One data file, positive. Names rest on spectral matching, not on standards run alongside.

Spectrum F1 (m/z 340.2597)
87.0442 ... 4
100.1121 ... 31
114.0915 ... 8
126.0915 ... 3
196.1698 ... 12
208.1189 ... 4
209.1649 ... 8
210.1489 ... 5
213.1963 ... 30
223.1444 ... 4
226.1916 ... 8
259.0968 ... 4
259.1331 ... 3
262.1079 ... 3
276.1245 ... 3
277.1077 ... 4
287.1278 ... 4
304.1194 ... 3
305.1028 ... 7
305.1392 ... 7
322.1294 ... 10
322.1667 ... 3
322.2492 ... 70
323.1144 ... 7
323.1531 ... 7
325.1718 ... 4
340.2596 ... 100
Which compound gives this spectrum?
C18H34N3O3+; most likely C18H33N3O3 as [M+H]+. No structure assigned. Confidence 0.90. Observed at 3.9 min.
Ranked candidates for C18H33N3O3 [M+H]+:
- O=C1CCCCCNC(=O)CCCCC(=O)NCCCCCCN1 (in silico) (0.17)
- O=C1CCCCCNC(=O)CCCCCNC(=O)CCCCCN1 (0.12)
- not listed (0.71)
Peak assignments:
- m/z 340.2596 C18H34N3O3+ precursor
- m/z 322.2492 C18H32N3O2+ loss of H2O
- m/z 226.1916 C12H24N3O+ loss of C6H10O2
- m/z 223.1444 C12H19N2O2+ loss of C6H15NO
- m/z 213.1963 C12H25N2O+ loss of C6H9NO2
- m/z 210.1489 C12H20NO2+ loss of C6H14N2O
- m/z 209.1649 C12H21N2O+ loss of C6H13NO2
- m/z 196.1698 C12H22NO+ loss of C6H12N2O2
- m/z 126.0915 C7H12NO+
- m/z 114.0915 C6H12NO+
- m/z 100.1121 C6H14N+
- m/z 87.0442 C4H7O2+

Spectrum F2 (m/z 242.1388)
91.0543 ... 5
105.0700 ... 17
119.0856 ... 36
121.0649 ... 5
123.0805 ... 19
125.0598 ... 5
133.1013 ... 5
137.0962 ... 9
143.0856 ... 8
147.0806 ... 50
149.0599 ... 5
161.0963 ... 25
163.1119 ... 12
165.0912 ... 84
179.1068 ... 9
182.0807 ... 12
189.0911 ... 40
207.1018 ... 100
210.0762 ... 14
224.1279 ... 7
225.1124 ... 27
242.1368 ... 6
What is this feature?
Composition C12H20NO4+; not identified further. Confidence 1.00. Observed at 3.9 min.
Peak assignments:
- m/z 242.1368 C12H20NO4+ precursor
- m/z 225.1124 C12H17O4+ loss of NH3
- m/z 224.1279 C12H18NO3+ loss of H2O
- m/z 207.1018 C12H15O3+ loss of H2O + NH3
- m/z 189.0911 C12H13O2+ loss of 2 H2O + NH3
- m/z 182.0807 C9H12NO3+ loss of C3H8O
- m/z 179.1068 C11H15O2+ loss of CH5NO2
- m/z 165.0912 C10H13O2+ loss of C2H7NO2
- m/z 163.1119 C11H15O+ loss of CH5NO3
- m/z 161.0963 C11H13O+ loss of CH7NO3
- m/z 149.0599 C9H9O2+ loss of C3H11NO2
- m/z 147.0806 C10H11O+ loss of C2H9NO3
- m/z 143.0856 C11H11+ loss of CH9NO4
- m/z 137.0962 C9H13O+ loss of C3H7NO3
- m/z 133.1013 C10H13+ loss of C2H7NO4
- m/z 125.0598 C7H9O2+ loss of C5H11NO2
- m/z 123.0805 C8H11O+ loss of C4H9NO3
- m/z 121.0649 C8H9O+ loss of C4H11NO3
- m/z 119.0856 C9H11+ loss of C3H9NO4
- m/z 105.0700 C8H9+ loss of C4H11NO4
- m/z 91.0543 C7H7+ loss of C5H13NO4

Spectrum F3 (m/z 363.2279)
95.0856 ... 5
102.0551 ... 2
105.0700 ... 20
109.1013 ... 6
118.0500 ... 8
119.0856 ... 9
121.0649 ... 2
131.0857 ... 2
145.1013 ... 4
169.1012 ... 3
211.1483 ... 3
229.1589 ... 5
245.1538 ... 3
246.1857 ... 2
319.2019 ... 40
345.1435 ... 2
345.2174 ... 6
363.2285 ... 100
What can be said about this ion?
Composition C20H31N2O4+; not identified further. Confidence 0.92. Observed at 3.9 min.
Peak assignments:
- m/z 363.2285 C20H31N2O4+ precursor
- m/z 345.2174 C20H29N2O3+ loss of H2O
- m/z 319.2019 C18H27N2O3+ loss of C2H4O
- m/z 246.1857 C16H24NO+ loss of C4H7NO3
- m/z 245.1538 C16H21O2+ loss of C4H10N2O2
- m/z 229.1589 C16H21O+ loss of C4H10N2O3
- m/z 211.1483 C16H19+ loss of C4H12N2O4
- m/z 169.1012 C13H13+ loss of C7H18N2O4
- m/z 145.1013 C11H13+
- m/z 131.0857 C10H11+
- m/z 121.0649 C8H9O+
- m/z 119.0856 C9H11+
- m/z 118.0500 C4H8NO3+
- m/z 109.1013 C8H13+
- m/z 105.0700 C8H9+
- m/z 102.0551 C4H8NO2+
- m/z 95.0856 C7H11+

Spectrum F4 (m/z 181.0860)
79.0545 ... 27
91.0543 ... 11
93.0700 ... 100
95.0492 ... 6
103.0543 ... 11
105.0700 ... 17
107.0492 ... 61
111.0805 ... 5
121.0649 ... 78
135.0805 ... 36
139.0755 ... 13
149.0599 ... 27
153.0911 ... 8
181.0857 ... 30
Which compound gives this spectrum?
Composition C10H13O3+; not identified further. Confidence 1.00. Observed at 4.0 min.
Peak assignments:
- m/z 181.0857 C10H13O3+ precursor
- m/z 153.0911 C9H13O2+ loss of CO
- m/z 149.0599 C9H9O2+ loss of CH4O
- m/z 139.0755 C8H11O2+ loss of C2H2O
- m/z 135.0805 C9H11O+ loss of CH2O2
- m/z 121.0649 C8H9O+ loss of C2H4O2
- m/z 111.0805 C7H11O+ loss of C3H2O2
- m/z 107.0492 C7H7O+ loss of C3H6O2
- m/z 105.0700 C8H9+ loss of C2H4O3
- m/z 103.0543 C8H7+ loss of C2H6O3
- m/z 95.0492 C6H7O+ loss of C4H6O2
- m/z 93.0700 C7H9+ loss of C3H4O3
- m/z 91.0543 C7H7+ loss of C3H6O3
- m/z 79.0545 C6H7+ loss of C4H6O3

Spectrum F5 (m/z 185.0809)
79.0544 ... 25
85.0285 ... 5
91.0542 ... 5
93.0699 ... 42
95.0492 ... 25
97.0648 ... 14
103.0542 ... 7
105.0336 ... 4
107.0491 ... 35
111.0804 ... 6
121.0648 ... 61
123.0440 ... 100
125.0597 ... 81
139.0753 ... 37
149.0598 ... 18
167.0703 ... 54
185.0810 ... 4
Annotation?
Composition C9H13O4+; not identified further. Confidence 0.98. Observed at 4.0 min.
Peak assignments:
- m/z 185.0810 C9H13O4+ precursor
- m/z 167.0703 C9H11O3+ loss of H2O
- m/z 149.0598 C9H9O2+ loss of 2 H2O
- m/z 139.0753 C8H11O2+ loss of CH2O2
- m/z 125.0597 C7H9O2+ loss of C2H4O2
- m/z 123.0440 C7H7O2+ loss of C2H6O2
- m/z 121.0648 C8H9O+ loss of CH2O2 + H2O
- m/z 111.0804 C7H11O+ loss of C2H2O3
- m/z 107.0491 C7H7O+ loss of C2H6O3
- m/z 105.0336 C7H5O+ loss of C2H8O3
- m/z 103.0542 C8H7+ loss of CH6O4
- m/z 97.0648 C6H9O+ loss of C3H4O3
- m/z 95.0492 C6H7O+ loss of C3H6O3
- m/z 93.0699 C7H9+ loss of C2H4O4
- m/z 91.0542 C7H7+ loss of C2H6O4
- m/z 85.0285 C4H5O2+ loss of C5H8O2
- m/z 79.0544 C6H7+ loss of C3H6O4

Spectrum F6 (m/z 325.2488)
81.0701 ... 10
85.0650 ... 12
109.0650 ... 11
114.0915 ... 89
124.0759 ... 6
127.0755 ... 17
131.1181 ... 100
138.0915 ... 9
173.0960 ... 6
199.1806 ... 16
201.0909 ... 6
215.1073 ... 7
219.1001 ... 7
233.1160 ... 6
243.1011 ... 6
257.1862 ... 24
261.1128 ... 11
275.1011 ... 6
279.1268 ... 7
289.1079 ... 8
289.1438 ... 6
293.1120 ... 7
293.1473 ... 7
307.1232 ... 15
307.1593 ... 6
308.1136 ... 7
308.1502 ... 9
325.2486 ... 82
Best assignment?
Composition C18H33N2O3+; not identified further. Confidence 1.00. Observed at 4.0 min.
Peak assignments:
- m/z 325.2486 C18H33N2O3+ precursor
- m/z 257.1862 C13H25N2O3+ loss of C5H8
- m/z 199.1806 C11H23N2O+ loss of C7H10O2
- m/z 173.0960 C12H13O+ loss of C6H20N2O2
- m/z 138.0915 C8H12NO+ loss of C10H21NO2
- m/z 131.1181 C6H15N2O+ loss of C12H18O2
- m/z 127.0755 C7H11O2+ loss of C11H22N2O
- m/z 124.0759 C7H10NO+
- m/z 114.0915 C6H12NO+
- m/z 109.0650 C7H9O+
- m/z 85.0650 C5H9O+
- m/z 81.0701 C6H9+

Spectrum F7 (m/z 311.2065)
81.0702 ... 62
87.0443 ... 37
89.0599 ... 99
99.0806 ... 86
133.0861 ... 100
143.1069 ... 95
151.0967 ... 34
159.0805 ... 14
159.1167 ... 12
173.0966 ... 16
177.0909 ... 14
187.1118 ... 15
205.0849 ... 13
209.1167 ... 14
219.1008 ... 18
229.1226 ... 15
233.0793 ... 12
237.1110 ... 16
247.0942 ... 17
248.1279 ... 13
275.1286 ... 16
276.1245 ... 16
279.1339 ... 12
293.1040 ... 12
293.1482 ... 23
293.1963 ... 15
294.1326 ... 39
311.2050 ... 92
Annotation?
C14H31O7+; most likely C14H30O7 as [M+H]+. No structure assigned. Confidence 0.97. Observed at 4.0 min.
Peak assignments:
- m/z 311.2050 C14H31O7+ precursor
- m/z 293.1963 C14H29O6+ loss of H2O
- m/z 209.1167 C12H17O3+ loss of C2H14O4
- m/z 159.1167 C12H15+ loss of C2H16O7
- m/z 159.0805 C11H11O+ loss of C3H20O6
- m/z 151.0967 C6H15O4+ loss of C8H16O3
- m/z 143.1069 C8H15O2+ loss of C6H16O5
- m/z 133.0861 C6H13O3+ loss of C8H18O4
- m/z 99.0806 C6H11O+
- m/z 89.0599 C4H9O2+
- m/z 87.0443 C4H7O2+
- m/z 81.0702 C6H9+

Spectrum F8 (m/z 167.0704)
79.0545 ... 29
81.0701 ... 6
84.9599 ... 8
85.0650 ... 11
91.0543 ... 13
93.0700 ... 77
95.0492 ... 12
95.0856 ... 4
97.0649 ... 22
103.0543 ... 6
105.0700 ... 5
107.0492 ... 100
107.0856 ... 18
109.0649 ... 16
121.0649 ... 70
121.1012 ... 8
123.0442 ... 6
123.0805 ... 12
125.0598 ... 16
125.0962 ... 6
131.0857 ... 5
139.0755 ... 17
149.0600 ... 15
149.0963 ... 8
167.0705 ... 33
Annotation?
Composition C9H11O3+; not identified further. Confidence 1.00. May be an in-source fragment of F5. Observed at 4.1 min.
Peak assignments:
- m/z 167.0705 C9H11O3+ precursor
- m/z 149.0600 C9H9O2+ loss of H2O
- m/z 139.0755 C8H11O2+ loss of CO
- m/z 125.0598 C7H9O2+ loss of C2H2O
- m/z 123.0805 C8H11O+ loss of CO2
- m/z 123.0442 C7H7O2+ loss of C2H4O
- m/z 121.0649 C8H9O+ loss of CH2O2
- m/z 109.0649 C7H9O+ loss of C2H2O2
- m/z 107.0492 C7H7O+ loss of C2H4O2
- m/z 105.0700 C8H9+ loss of CH2O3
- m/z 103.0543 C8H7+ loss of CH2O2 + H2O
- m/z 97.0649 C6H9O+ loss of C3H2O2
- m/z 95.0856 C7H11+ loss of C2O3
- m/z 95.0492 C6H7O+ loss of C3H4O2
- m/z 93.0700 C7H9+ loss of C2H2O3
- m/z 91.0543 C7H7+ loss of C2H4O3
- m/z 85.0650 C5H9O+ loss of C4H2O2
- m/z 81.0701 C6H9+ loss of C3H2O3
- m/z 79.0545 C6H7+ loss of C3H4O3

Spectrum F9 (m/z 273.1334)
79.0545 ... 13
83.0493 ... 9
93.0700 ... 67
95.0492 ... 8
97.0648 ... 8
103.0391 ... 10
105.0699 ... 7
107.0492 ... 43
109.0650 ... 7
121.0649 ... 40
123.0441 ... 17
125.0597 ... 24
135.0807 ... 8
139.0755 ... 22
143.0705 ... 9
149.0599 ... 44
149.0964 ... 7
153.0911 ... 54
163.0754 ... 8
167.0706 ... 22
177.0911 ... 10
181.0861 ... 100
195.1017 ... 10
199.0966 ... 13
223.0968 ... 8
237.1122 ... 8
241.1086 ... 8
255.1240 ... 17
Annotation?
C13H21O6+; most likely C13H20O6 as [M+H]+. No structure assigned. Confidence 0.85. Observed at 4.2 min.
Peak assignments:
- m/z 237.1122 C13H17O4+ loss of 2 H2O
- m/z 223.0968 C12H15O4+ loss of CH6O2
- m/z 199.0966 C10H15O4+ loss of C3H6O2
- m/z 195.1017 C11H15O3+ loss of C2H6O3
- m/z 181.0861 C10H13O3+ loss of C3H8O3
- m/z 177.0911 C11H13O2+ loss of C2H8O4
- m/z 167.0706 C9H11O3+ loss of C4H10O3
- m/z 163.0754 C10H11O2+ loss of C3H10O4
- m/z 153.0911 C9H13O2+ loss of C4H8O4
- m/z 149.0964 C10H13O+ loss of C3H8O5
- m/z 149.0599 C9H9O2+ loss of C4H12O4
- m/z 143.0705 C7H11O3+ loss of C6H10O3
- m/z 139.0755 C8H11O2+ loss of C5H10O4
- m/z 135.0807 C9H11O+ loss of C4H10O5
- m/z 125.0597 C7H9O2+ loss of C6H12O4
- m/z 123.0441 C7H7O2+ loss of C6H14O4
- m/z 121.0649 C8H9O+ loss of C5H12O5
- m/z 109.0650 C7H9O+ loss of C6H12O5
- m/z 107.0492 C7H7O+ loss of C6H14O5
- m/z 105.0699 C8H9+ loss of C5H12O6
- m/z 103.0391 C4H7O3+ loss of C9H14O3
- m/z 97.0648 C6H9O+ loss of C7H12O5
- m/z 95.0492 C6H7O+ loss of C7H14O5
- m/z 93.0700 C7H9+ loss of C6H12O6
- m/z 83.0493 C5H7O+ loss of C8H14O5
- m/z 79.0545 C6H7+ loss of C7H14O6

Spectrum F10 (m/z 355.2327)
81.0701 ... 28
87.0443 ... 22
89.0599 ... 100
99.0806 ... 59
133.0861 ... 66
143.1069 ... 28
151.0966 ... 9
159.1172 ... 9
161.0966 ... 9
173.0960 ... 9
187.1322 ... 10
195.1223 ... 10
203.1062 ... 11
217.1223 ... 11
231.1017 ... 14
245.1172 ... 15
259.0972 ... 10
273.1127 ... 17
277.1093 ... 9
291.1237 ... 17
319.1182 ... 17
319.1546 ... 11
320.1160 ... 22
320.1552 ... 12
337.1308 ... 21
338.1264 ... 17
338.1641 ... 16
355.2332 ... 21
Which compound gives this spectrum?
C16H35O8+; most likely C16H34O8 as [M+H]+. No structure assigned. Confidence 0.96. Observed at 4.3 min.
Peak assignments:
- m/z 355.2332 C16H35O8+ precursor
- m/z 195.1223 C8H19O5+ loss of C8H16O3
- m/z 187.1322 C10H19O3+ loss of C6H16O5
- m/z 173.0960 C12H13O+ loss of C4H22O7
- m/z 161.0966 C11H13O+ loss of C5H22O7
- m/z 159.1172 C12H15+ loss of C4H20O8
- m/z 151.0966 C6H15O4+
- m/z 143.1069 C8H15O2+
- m/z 133.0861 C6H13O3+
- m/z 99.0806 C6H11O+
- m/z 89.0599 C4H9O2+
- m/z 87.0443 C4H7O2+
- m/z 81.0701 C6H9+

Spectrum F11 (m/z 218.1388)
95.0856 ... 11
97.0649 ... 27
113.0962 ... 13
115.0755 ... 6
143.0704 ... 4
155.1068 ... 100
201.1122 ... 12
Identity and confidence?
Composition C10H20NO4+; not identified further. Confidence 1.00. Observed at 4.3 min.
Peak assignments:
- m/z 201.1122 C10H17O4+ loss of NH3
- m/z 155.1068 C9H15O2+ loss of CH5NO2
- m/z 143.0704 C7H11O3+ loss of C3H9NO
- m/z 115.0755 C6H11O2+ loss of C4H9NO2
- m/z 113.0962 C7H13O+ loss of C3H7NO3
- m/z 97.0649 C6H9O+ loss of C4H11NO3
- m/z 95.0856 C7H11+ loss of C3H9NO4

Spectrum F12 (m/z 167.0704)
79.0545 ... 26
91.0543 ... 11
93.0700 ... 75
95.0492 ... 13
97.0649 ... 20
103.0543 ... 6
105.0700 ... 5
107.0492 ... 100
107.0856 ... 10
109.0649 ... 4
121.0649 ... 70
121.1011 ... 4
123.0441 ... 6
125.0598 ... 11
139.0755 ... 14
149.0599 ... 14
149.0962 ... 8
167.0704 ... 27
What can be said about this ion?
Composition C9H11O3+; not identified further. Confidence 1.00. Observed at 4.4 min.
Peak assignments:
- m/z 167.0704 C9H11O3+ precursor
- m/z 149.0599 C9H9O2+ loss of H2O
- m/z 139.0755 C8H11O2+ loss of CO
- m/z 125.0598 C7H9O2+ loss of C2H2O
- m/z 123.0441 C7H7O2+ loss of C2H4O
- m/z 121.0649 C8H9O+ loss of CH2O2
- m/z 109.0649 C7H9O+ loss of C2H2O2
- m/z 107.0492 C7H7O+ loss of C2H4O2
- m/z 105.0700 C8H9+ loss of CH2O3
- m/z 103.0543 C8H7+ loss of CH2O2 + H2O
- m/z 97.0649 C6H9O+ loss of C3H2O2
- m/z 95.0492 C6H7O+ loss of C3H4O2
- m/z 93.0700 C7H9+ loss of C2H2O3
- m/z 91.0543 C7H7+ loss of C2H4O3
- m/z 79.0545 C6H7+ loss of C3H4O3

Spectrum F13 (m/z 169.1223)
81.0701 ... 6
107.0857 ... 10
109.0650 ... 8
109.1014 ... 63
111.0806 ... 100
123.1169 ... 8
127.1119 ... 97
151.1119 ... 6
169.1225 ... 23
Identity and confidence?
Composition C10H17O2+; not identified further. Confidence 1.00. Observed at 4.5 min.
Peak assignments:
- m/z 169.1225 C10H17O2+ precursor
- m/z 151.1119 C10H15O+ loss of H2O
- m/z 127.1119 C8H15O+ loss of C2H2O
- m/z 123.1169 C9H15+ loss of CH2O2
- m/z 111.0806 C7H11O+ loss of C3H6O
- m/z 109.1014 C8H13+ loss of C2H4O2
- m/z 109.0650 C7H9O+ loss of C3H8O
- m/z 107.0857 C8H11+ loss of C2H6O2
- m/z 81.0701 C6H9+ loss of C4H8O2

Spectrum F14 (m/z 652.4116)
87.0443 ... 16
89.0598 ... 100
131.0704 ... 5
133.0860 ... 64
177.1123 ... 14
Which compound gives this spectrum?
[M+NH4]+ of C28H58O15. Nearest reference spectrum HO-PEG14-OH, OCCOCCOCCOCCOCCOCCOCCOCCOCCOCCOCCOCCOCCOCCO; the fit is partial, so an isomer is as likely. Observed at 4.5 min.
Peak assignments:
- m/z 177.1123 C8H17O4+
- m/z 133.0860 C6H13O3+
- m/z 131.0704 C6H11O3+
- m/z 89.0598 C4H9O2+
- m/z 87.0443 C4H7O2+

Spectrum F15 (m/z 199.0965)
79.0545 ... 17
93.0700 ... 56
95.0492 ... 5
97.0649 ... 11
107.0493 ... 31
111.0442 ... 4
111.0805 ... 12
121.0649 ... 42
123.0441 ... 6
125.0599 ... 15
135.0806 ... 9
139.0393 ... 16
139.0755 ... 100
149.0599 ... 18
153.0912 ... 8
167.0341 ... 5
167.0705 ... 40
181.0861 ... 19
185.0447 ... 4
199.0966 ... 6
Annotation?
C10H15O4+; most likely C10H14O4 as [M+H]+. No structure assigned. Confidence 0.83. Observed at 4.5 min.
Peak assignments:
- m/z 199.0966 C10H15O4+ precursor
- m/z 181.0861 C10H13O3+ loss of H2O
- m/z 167.0705 C9H11O3+ loss of CH4O
- m/z 153.0912 C9H13O2+ loss of CH2O2
- m/z 149.0599 C9H9O2+ loss of CH6O2
- m/z 139.0755 C8H11O2+ loss of C2H4O2
- m/z 139.0393 C7H7O3+ loss of C3H8O
- m/z 135.0806 C9H11O+ loss of CH2O2 + H2O
- m/z 125.0599 C7H9O2+ loss of C3H6O2
- m/z 123.0441 C7H7O2+ loss of C3H8O2
- m/z 121.0649 C8H9O+ loss of C2H6O3
- m/z 111.0805 C7H11O+ loss of C3H4O3
- m/z 111.0442 C6H7O2+ loss of C4H8O2
- m/z 107.0493 C7H7O+ loss of C3H8O3
- m/z 97.0649 C6H9O+ loss of C4H6O3
- m/z 95.0492 C6H7O+ loss of C4H8O3
- m/z 93.0700 C7H9+ loss of C3H6O4
- m/z 79.0545 C6H7+ loss of C4H8O4

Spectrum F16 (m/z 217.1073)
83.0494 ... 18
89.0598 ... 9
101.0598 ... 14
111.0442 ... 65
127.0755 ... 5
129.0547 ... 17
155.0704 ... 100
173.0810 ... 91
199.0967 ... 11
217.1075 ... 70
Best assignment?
Composition C10H17O5+; not identified further. Confidence 0.99. Observed at 4.5 min.
Peak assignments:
- m/z 217.1075 C10H17O5+ precursor
- m/z 199.0967 C10H15O4+ loss of H2O
- m/z 173.0810 C8H13O4+ loss of C2H4O
- m/z 155.0704 C8H11O3+ loss of C2H6O2
- m/z 129.0547 C6H9O3+ loss of C4H8O2
- m/z 127.0755 C7H11O2+ loss of C3H6O3
- m/z 111.0442 C6H7O2+ loss of C4H10O3
- m/z 101.0598 C5H9O2+ loss of C5H8O3
- m/z 89.0598 C4H9O2+ loss of C6H8O3
- m/z 83.0494 C5H7O+ loss of C5H10O4

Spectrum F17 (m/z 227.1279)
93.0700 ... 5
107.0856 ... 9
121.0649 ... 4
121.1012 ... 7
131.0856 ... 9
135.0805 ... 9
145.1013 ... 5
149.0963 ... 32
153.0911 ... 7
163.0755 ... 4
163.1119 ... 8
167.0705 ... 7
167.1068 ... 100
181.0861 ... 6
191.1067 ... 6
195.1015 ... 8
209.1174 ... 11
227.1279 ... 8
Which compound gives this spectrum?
C12H19O4+; most likely C12H18O4 as [M+H]+. No structure assigned. Confidence 0.94. Observed at 4.5 min.
Peak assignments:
- m/z 227.1279 C12H19O4+ precursor
- m/z 209.1174 C12H17O3+ loss of H2O
- m/z 195.1015 C11H15O3+ loss of CH4O
- m/z 191.1067 C12H15O2+ loss of 2 H2O
- m/z 181.0861 C10H13O3+ loss of C2H6O
- m/z 167.1068 C10H15O2+ loss of C2H4O2
- m/z 167.0705 C9H11O3+ loss of C3H8O
- m/z 163.1119 C11H15O+ loss of CH2O2 + H2O
- m/z 163.0755 C10H11O2+ loss of C2H8O2
- m/z 153.0911 C9H13O2+ loss of C3H6O2
- m/z 149.0963 C10H13O+ loss of C2H6O3
- m/z 145.1013 C11H13+ loss of CH6O4
- m/z 135.0805 C9H11O+ loss of C3H8O3
- m/z 131.0856 C10H11+ loss of C2H8O4
- m/z 121.1012 C9H13+ loss of C3H6O4
- m/z 121.0649 C8H9O+ loss of C4H10O3
- m/z 107.0856 C8H11+ loss of C4H8O4
- m/z 93.0700 C7H9+ loss of C5H10O4

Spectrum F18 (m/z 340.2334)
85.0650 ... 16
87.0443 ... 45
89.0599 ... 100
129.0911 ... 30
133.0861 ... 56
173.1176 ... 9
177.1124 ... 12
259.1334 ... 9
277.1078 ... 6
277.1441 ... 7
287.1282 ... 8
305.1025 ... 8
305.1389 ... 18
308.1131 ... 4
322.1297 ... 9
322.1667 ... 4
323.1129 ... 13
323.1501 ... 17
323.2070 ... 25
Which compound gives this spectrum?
C15H34NO7+; most likely C15H30O7 as [M+NH4]+. No structure assigned. Confidence 0.99. Observed at 4.7 min.
Ranked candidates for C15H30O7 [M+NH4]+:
- C=CCOCCOCCOCCOCCOCCOCCO (0.43)
- C=C(C)OCCOCCOCCOCCOCCOCCO (0.04)
- not listed (0.53)
Peak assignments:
- m/z 323.2070 C15H31O7+ loss of NH3
- m/z 177.1124 C8H17O4+ loss of C7H17NO3
- m/z 173.1176 C9H17O3+ loss of C6H17NO4
- m/z 133.0861 C6H13O3+
- m/z 129.0911 C7H13O2+
- m/z 89.0599 C4H9O2+
- m/z 87.0443 C4H7O2+
- m/z 85.0650 C5H9O+

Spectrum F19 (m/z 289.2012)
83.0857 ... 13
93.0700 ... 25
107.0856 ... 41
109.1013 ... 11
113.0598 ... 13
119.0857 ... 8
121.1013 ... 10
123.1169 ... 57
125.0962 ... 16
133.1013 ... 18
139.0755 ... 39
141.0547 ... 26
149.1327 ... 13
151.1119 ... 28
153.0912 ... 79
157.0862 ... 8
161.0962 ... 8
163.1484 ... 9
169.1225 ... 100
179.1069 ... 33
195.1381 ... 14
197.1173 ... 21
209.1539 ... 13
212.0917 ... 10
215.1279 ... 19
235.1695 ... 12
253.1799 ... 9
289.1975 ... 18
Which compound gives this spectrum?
C15H29O5+; most likely C15H28O5 as [M+H]+. No structure assigned. Confidence 0.91. Observed at 4.7 min.
Peak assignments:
- m/z 253.1799 C15H25O3+ loss of 2 H2O
- m/z 235.1695 C15H23O2+ loss of 3 H2O
- m/z 215.1279 C11H19O4+ loss of C4H10O
- m/z 209.1539 C13H21O2+ loss of C2H8O3
- m/z 195.1381 C12H19O2+ loss of C3H10O3
- m/z 169.1225 C10H17O2+ loss of C5H12O3
- m/z 163.1484 C12H19+ loss of C3H10O5
- m/z 157.0862 C8H13O3+ loss of C7H16O2
- m/z 153.0912 C9H13O2+ loss of C6H16O3
- m/z 151.1119 C10H15O+ loss of C5H14O4
- m/z 149.1327 C11H17+ loss of C4H12O5
- m/z 141.0547 C7H9O3+ loss of C8H20O2
- m/z 139.0755 C8H11O2+ loss of C7H18O3
- m/z 133.1013 C10H13+ loss of C5H16O5
- m/z 125.0962 C8H13O+ loss of C7H16O4
- m/z 123.1169 C9H15+ loss of C6H14O5
- m/z 121.1013 C9H13+ loss of C6H16O5
- m/z 119.0857 C9H11+ loss of C6H18O5
- m/z 113.0598 C6H9O2+ loss of C9H20O3
- m/z 109.1013 C8H13+ loss of C7H16O5
- m/z 107.0856 C8H11+ loss of C7H18O5
- m/z 93.0700 C7H9+ loss of C8H20O5
- m/z 83.0857 C6H11+

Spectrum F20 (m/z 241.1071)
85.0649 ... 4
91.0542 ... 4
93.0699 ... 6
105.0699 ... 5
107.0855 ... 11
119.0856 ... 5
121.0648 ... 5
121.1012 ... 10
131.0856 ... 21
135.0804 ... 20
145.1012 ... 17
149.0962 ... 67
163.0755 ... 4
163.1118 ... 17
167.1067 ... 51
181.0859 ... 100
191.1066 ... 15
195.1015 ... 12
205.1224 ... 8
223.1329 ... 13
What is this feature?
C12H17O5+; most likely C12H16O5 as [M+H]+. No structure assigned. Confidence 0.87. Observed at 4.7 min.
Peak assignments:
- m/z 195.1015 C11H15O3+ loss of CH2O2
- m/z 181.0859 C10H13O3+ loss of C2H4O2
- m/z 167.1067 C10H15O2+ loss of C2H2O3
- m/z 163.1118 C11H15O+ loss of CH2O4
- m/z 163.0755 C10H11O2+ loss of C2H6O3
- m/z 149.0962 C10H13O+ loss of C2H4O4
- m/z 145.1012 C11H13+ loss of CH4O5
- m/z 135.0804 C9H11O+ loss of C3H6O4
- m/z 131.0856 C10H11+ loss of C2H6O5
- m/z 121.1012 C9H13+ loss of C3H4O5
- m/z 121.0648 C8H9O+ loss of C4H8O4
- m/z 119.0856 C9H11+ loss of C3H6O5
- m/z 107.0855 C8H11+ loss of C4H6O5
- m/z 105.0699 C8H9+ loss of C4H8O5
- m/z 93.0699 C7H9+ loss of C5H8O5
- m/z 91.0542 C7H7+ loss of C5H10O5
- m/z 85.0649 C5H9O+ loss of C7H8O4

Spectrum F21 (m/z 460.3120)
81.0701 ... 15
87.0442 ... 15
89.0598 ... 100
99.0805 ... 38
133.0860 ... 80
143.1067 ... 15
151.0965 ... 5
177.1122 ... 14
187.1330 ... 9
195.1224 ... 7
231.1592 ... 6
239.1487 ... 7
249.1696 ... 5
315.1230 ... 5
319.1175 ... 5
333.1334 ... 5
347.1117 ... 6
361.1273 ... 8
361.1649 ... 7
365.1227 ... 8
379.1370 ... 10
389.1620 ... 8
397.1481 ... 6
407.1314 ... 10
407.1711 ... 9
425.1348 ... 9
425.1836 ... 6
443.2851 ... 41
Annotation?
C20H46NO10+; most likely C20H42O10 as [M+NH4]+. No structure assigned. Confidence 0.99. Observed at 4.7 min.
Peak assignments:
- m/z 443.2851 C20H43O10+ loss of NH3
- m/z 249.1696 C12H25O5+
- m/z 239.1487 C10H23O6+
- m/z 231.1592 C12H23O4+
- m/z 195.1224 C8H19O5+
- m/z 187.1330 C10H19O3+
- m/z 177.1122 C8H17O4+
- m/z 151.0965 C6H15O4+
- m/z 143.1067 C8H15O2+
- m/z 133.0860 C6H13O3+
- m/z 99.0805 C6H11O+
- m/z 89.0598 C4H9O2+
- m/z 87.0442 C4H7O2+
- m/z 81.0701 C6H9+

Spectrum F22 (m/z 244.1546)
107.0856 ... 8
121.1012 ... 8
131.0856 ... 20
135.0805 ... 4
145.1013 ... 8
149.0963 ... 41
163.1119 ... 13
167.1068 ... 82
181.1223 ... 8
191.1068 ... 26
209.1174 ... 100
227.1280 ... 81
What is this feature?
Composition C12H22NO4+; not identified further. Confidence 1.00. Observed at 4.8 min.
Peak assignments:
- m/z 227.1280 C12H19O4+ loss of NH3
- m/z 209.1174 C12H17O3+ loss of H2O + NH3
- m/z 191.1068 C12H15O2+ loss of 2 H2O + NH3
- m/z 181.1223 C11H17O2+ loss of CH5NO2
- m/z 167.1068 C10H15O2+ loss of C2H7NO2
- m/z 163.1119 C11H15O+ loss of CH7NO3
- m/z 149.0963 C10H13O+ loss of C2H9NO3
- m/z 145.1013 C11H13+ loss of CH9NO4
- m/z 135.0805 C9H11O+ loss of C3H11NO3
- m/z 131.0856 C10H11+ loss of C2H11NO4
- m/z 121.1012 C9H13+ loss of C3H9NO4
- m/z 107.0856 C8H11+ loss of C4H11NO4

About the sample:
Source given for the study: Ocean Environmental Samples
Mass spectrometer: Q Exactive
Setting: ocean, CCE P2107 cruise
Method: Q Exactive
Study: 220420 CCEP2107JA EnvMetabOrbi
Accession: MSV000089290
